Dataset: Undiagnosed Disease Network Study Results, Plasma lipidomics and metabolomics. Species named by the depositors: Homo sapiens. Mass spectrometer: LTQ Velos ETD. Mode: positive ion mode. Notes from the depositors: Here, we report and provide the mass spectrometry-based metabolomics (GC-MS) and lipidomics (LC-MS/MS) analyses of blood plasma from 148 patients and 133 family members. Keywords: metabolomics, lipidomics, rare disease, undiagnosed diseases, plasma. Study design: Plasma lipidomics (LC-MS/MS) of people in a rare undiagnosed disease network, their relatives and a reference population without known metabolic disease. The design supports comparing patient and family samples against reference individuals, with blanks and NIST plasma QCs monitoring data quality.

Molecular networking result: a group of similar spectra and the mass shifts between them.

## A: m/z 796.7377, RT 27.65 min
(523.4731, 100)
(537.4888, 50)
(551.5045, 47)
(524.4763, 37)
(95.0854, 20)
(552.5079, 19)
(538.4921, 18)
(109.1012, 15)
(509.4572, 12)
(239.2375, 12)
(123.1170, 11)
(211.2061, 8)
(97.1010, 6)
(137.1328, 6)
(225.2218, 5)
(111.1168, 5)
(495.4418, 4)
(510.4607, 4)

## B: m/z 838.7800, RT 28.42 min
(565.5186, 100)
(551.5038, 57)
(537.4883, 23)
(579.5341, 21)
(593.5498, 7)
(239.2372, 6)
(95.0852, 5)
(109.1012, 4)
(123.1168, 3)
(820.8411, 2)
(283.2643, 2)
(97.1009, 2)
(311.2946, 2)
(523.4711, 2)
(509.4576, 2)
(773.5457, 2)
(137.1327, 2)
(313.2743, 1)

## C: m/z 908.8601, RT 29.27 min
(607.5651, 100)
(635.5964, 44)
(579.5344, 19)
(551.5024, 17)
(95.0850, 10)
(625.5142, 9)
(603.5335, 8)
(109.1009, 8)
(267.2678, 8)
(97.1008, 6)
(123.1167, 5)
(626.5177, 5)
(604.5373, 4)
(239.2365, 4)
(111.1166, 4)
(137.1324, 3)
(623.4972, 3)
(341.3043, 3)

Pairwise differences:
B - A: 42.0424 (+C3H6)
C - B: 70.0801 (+C5H10)

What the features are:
B: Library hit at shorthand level: TG 49:0 | C52H100O6 | [M+NH4]+.
A: Main product ions: 551.5045 C35H67O4+, 537.4888 C34H65O4+, 523.4731 C33H63O4+, 509.4572 C32H61O4+, 109.1012 C8H13+, 95.0854 C7H11+. [M+NH4]+ of TG 46:0, C49H94O6 (rule-based lipid annotation).
C: triacylglycerol; TG 54:0; C57H110O6; [M+NH4]+.
